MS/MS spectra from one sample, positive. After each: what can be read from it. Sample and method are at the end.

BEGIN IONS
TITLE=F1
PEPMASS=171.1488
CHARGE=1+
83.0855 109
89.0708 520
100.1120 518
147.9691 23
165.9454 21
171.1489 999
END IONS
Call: Likely formula C9H18N2O ([M+H]+, ion C9H19N2O+). (p = 0.98). RT 7.5 min.
Fragment ions: 83.0855 C6H11+; 89.0708 C3H9N2O+; 100.1120 C6H14N+; 171.1489 C9H19N2O+ precursor
Possible structures for C9H18N2O [M+H]+ (probability): 1-Cyclohexyl-3-ethylurea, CCNC(=O)NC1CCCCC1 0.24; 2-amino-N-cyclohexylpropanamide, CC(N)C(=O)NC1CCCCC1 0.07; none of these 0.69

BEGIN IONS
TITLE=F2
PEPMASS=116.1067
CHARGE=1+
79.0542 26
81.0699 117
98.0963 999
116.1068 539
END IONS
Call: Ion formula C6H14NO+; adduct and structure open. (p = 1.00). RT 7.0 min.
Fragment ions: 81.0699 C6H9+; 98.0963 C6H12N+; 116.1068 C6H14NO+ precursor

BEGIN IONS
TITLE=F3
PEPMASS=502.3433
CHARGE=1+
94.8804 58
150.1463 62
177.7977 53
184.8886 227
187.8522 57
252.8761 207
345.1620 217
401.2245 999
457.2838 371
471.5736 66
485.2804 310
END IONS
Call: No confident match or formula. RT 7.0 min.

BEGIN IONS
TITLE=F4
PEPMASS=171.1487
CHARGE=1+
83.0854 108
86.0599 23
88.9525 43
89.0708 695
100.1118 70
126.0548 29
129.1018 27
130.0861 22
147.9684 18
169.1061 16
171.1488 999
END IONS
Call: Likely formula C9H18N2O ([M+H]+, ion C9H19N2O+). (p = 0.93). RT 5.9 min.
Fragment ions: 83.0854 C6H11+; 89.0708 C3H9N2O+; 100.1118 C6H14N+; 171.1488 C9H19N2O+ precursor
Possible structures for C9H18N2O [M+H]+ (probability): 2-amino-N-cyclohexylpropanamide, CC(N)C(=O)NC1CCCCC1 0.08; 2-(methylamino)-N-(1-methylcyclopentyl)acetamide, CNCC(=O)NC1(C)CCCC1 0.04; 1-Cyclohexyl-3-ethylurea, CCNC(=O)NC1CCCCC1 0.04; none of these 0.84

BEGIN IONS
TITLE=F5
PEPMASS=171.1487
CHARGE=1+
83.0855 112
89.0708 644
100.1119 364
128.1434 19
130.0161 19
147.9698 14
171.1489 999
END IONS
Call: Likely formula C9H18N2O ([M+H]+, ion C9H19N2O+). (p = 0.98). RT 7.2 min.
Fragment ions: 83.0855 C6H11+; 89.0708 C3H9N2O+; 100.1119 C6H14N+; 171.1489 C9H19N2O+ precursor
Possible structures for C9H18N2O [M+H]+ (probability): 1-Cyclohexyl-3-ethylurea, CCNC(=O)NC1CCCCC1 0.24; 2-amino-N-cyclohexylpropanamide, CC(N)C(=O)NC1CCCCC1 0.07; none of these 0.69

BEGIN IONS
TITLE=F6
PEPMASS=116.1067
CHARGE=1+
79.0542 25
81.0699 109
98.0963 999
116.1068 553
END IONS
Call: Ion formula C6H14NO+; adduct and structure open. (p = 1.00). RT 7.3 min.
Fragment ions: 81.0699 C6H9+; 98.0963 C6H12N+; 116.1068 C6H14NO+ precursor

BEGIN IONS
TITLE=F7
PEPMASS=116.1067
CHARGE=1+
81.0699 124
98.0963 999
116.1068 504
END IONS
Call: Ion formula C6H14NO+; adduct and structure open. (p = 1.00). RT 7.2 min.
Fragment ions: 81.0699 C6H9+; 98.0963 C6H12N+; 116.1068 C6H14NO+ precursor

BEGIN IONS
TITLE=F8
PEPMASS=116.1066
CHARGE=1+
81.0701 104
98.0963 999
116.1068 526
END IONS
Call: Ion formula C6H14NO+; adduct and structure open. (p = 1.00). RT 8.7 min.
Fragment ions: 81.0701 C6H9+; 98.0963 C6H12N+; 116.1068 C6H14NO+ precursor

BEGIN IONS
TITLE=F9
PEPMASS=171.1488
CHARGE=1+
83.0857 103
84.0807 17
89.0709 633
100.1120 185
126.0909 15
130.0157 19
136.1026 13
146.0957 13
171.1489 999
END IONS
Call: Likely formula C9H18N2O ([M+H]+, ion C9H19N2O+). (p = 0.97). RT 6.9 min.
Fragment ions: 83.0857 C6H11+; 89.0709 C3H9N2O+; 100.1120 C6H14N+; 171.1489 C9H19N2O+ precursor
Possible structures for C9H18N2O [M+H]+ (probability): 1-Cyclohexyl-3-ethylurea, CCNC(=O)NC1CCCCC1 0.24; 2-amino-N-cyclohexylpropanamide, CC(N)C(=O)NC1CCCCC1 0.07; none of these 0.69

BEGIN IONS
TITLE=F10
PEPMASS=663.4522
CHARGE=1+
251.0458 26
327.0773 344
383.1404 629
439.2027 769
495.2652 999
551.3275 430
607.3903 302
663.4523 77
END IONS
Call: No annotation. RT 8.6 min.

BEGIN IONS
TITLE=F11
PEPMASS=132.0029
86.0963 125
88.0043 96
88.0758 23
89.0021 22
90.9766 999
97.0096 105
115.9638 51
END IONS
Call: No confident match or formula. RT 6.7 min.

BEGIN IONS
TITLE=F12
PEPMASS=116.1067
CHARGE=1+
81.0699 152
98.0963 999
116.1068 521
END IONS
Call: Ion formula C6H14NO+; adduct and structure open. (p = 1.00). RT 8.6 min.
Fragment ions: 81.0699 C6H9+; 98.0963 C6H12N+; 116.1068 C6H14NO+ precursor

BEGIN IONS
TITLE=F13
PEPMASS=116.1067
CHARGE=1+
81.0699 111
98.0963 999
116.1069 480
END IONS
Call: Ion formula C6H14NO+; adduct and structure open. (p = 1.00). RT 8.1 min.
Fragment ions: 81.0699 C6H9+; 98.0963 C6H12N+; 116.1069 C6H14NO+ precursor

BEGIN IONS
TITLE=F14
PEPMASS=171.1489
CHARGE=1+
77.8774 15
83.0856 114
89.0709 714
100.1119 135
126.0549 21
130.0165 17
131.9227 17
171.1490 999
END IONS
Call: Likely formula C9H18N2O ([M+H]+, ion C9H19N2O+). (p = 0.97). RT 6.5 min.
Fragment ions: 83.0856 C6H11+; 89.0709 C3H9N2O+; 100.1119 C6H14N+; 171.1490 C9H19N2O+ precursor
Possible structures for C9H18N2O [M+H]+ (probability): 1-Cyclohexyl-3-ethylurea, CCNC(=O)NC1CCCCC1 0.24; 2-amino-N-cyclohexylpropanamide, CC(N)C(=O)NC1CCCCC1 0.07; none of these 0.69

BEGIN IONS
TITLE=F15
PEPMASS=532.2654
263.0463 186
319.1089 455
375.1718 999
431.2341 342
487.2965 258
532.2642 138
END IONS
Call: No annotation. RT 6.1 min.

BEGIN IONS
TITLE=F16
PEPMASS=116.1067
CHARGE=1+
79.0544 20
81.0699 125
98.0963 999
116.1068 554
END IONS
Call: Ion formula C6H14NO+; adduct and structure open. (p = 1.00). RT 9.1 min.
Fragment ions: 81.0699 C6H9+; 98.0963 C6H12N+; 116.1068 C6H14NO+ precursor

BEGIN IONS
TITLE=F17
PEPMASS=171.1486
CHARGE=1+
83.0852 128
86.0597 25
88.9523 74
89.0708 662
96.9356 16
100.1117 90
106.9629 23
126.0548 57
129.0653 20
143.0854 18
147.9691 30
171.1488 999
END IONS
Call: Likely formula C9H18N2O ([M+H]+, ion C9H19N2O+). (p = 0.93). RT 5.7 min.
Fragment ions: 83.0852 C6H11+; 89.0708 C3H9N2O+; 100.1117 C6H14N+; 171.1488 C9H19N2O+ precursor
Possible structures for C9H18N2O [M+H]+ (probability): 2-amino-N-cyclohexylpropanamide, CC(N)C(=O)NC1CCCCC1 0.14; 1-Cyclohexyl-3-ethylurea, CCNC(=O)NC1CCCCC1 0.06; none of these 0.80

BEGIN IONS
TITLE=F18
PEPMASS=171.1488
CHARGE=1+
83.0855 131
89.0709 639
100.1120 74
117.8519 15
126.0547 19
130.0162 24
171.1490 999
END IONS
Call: Likely formula C9H18N2O ([M+H]+, ion C9H19N2O+). (p = 0.93). RT 6.2 min.
Fragment ions: 83.0855 C6H11+; 89.0709 C3H9N2O+; 100.1120 C6H14N+; 171.1490 C9H19N2O+ precursor
Possible structures for C9H18N2O [M+H]+ (probability): 2-amino-N-cyclohexylpropanamide, CC(N)C(=O)NC1CCCCC1 0.08; 2-(methylamino)-N-(1-methylcyclopentyl)acetamide, CNCC(=O)NC1(C)CCCC1 0.04; 1-Cyclohexyl-3-ethylurea, CCNC(=O)NC1CCCCC1 0.04; none of these 0.84

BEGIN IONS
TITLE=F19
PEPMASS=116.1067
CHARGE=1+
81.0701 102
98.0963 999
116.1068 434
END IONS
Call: Ion formula C6H14NO+; adduct and structure open. (p = 1.00). RT 8.5 min.
Fragment ions: 81.0701 C6H9+; 98.0963 C6H12N+; 116.1068 C6H14NO+ precursor

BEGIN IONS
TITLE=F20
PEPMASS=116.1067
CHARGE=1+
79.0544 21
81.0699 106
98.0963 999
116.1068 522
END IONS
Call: Ion formula C6H14NO+; adduct and structure open. (p = 1.00). RT 8.3 min.
Fragment ions: 81.0699 C6H9+; 98.0963 C6H12N+; 116.1068 C6H14NO+ precursor

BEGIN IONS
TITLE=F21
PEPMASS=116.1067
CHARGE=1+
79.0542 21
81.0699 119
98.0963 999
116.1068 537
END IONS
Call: Ion formula C6H14NO+; adduct and structure open. (p = 1.00). RT 8.4 min.
Fragment ions: 81.0699 C6H9+; 98.0963 C6H12N+; 116.1068 C6H14NO+ precursor

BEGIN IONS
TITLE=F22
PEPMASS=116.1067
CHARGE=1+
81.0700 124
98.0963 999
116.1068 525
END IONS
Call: Ion formula C6H14NO+; adduct and structure open. (p = 1.00). RT 7.9 min.
Fragment ions: 81.0700 C6H9+; 98.0963 C6H12N+; 116.1068 C6H14NO+ precursor

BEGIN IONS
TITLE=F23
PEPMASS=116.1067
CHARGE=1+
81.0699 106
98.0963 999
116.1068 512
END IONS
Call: Ion formula C6H14NO+; adduct and structure open. (p = 1.00). RT 7.6 min.
Fragment ions: 81.0699 C6H9+; 98.0963 C6H12N+; 116.1068 C6H14NO+ precursor

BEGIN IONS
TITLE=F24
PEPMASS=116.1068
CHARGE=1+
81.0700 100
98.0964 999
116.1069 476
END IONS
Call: Ion formula C6H14NO+; adduct and structure open. (p = 1.00). RT 7.7 min.
Fragment ions: 81.0700 C6H9+; 98.0964 C6H12N+; 116.1069 C6H14NO+ precursor

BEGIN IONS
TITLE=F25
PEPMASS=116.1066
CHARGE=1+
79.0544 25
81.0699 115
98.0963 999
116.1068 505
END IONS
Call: Ion formula C6H14NO+; adduct and structure open. (p = 1.00). RT 8.9 min.
Fragment ions: 81.0699 C6H9+; 98.0963 C6H12N+; 116.1068 C6H14NO+ precursor

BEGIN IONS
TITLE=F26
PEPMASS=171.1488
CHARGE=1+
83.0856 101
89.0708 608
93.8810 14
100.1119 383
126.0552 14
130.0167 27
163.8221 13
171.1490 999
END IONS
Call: Likely formula C9H18N2O ([M+H]+, ion C9H19N2O+). (p = 0.98). RT 7.1 min.
Fragment ions: 83.0856 C6H11+; 89.0708 C3H9N2O+; 100.1119 C6H14N+; 171.1490 C9H19N2O+ precursor
Possible structures for C9H18N2O [M+H]+ (probability): 1-Cyclohexyl-3-ethylurea, CCNC(=O)NC1CCCCC1 0.24; 2-amino-N-cyclohexylpropanamide, CC(N)C(=O)NC1CCCCC1 0.07; none of these 0.69

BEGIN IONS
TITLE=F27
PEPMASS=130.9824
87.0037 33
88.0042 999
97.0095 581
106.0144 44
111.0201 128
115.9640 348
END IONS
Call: Not annotated. RT 7.8 min.

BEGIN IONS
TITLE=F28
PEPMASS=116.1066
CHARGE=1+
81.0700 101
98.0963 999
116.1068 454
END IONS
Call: Ion formula C6H14NO+; adduct and structure open. (p = 1.00). RT 8.8 min.
Fragment ions: 81.0700 C6H9+; 98.0963 C6H12N+; 116.1068 C6H14NO+ precursor

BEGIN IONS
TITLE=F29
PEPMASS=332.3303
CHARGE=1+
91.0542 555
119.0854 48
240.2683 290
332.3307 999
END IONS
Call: Benzyl-dimethyl-tetradecylammonium, CCCCCCCCCCCCCC[N+](C)(C)Cc1ccccc1 or a close isomer (C23H42N, [M]+). (p = 0.99). RT 5.6 min.
Fragment ions: 91.0542 C7H7+; 119.0854 C9H11+; 240.2683 C16H34N+; 332.3307 C23H42N+ precursor
Possible structures for C23H42N [M]+ (probability): Benzyl-dimethyl-tetradecylammonium, CCCCCCCCCCCCCC[N+](C)(C)Cc1ccccc1 0.99; none of these 0.01

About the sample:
Source: Homo sapiens
Instrument: Q Exactive
Method: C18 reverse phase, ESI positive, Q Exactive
Material: tooth powder
Clinical group: no disease reported
Extract: methanol-water (1:1)
Title: phase2 1000 teeth
Keywords: Teeth, Stains
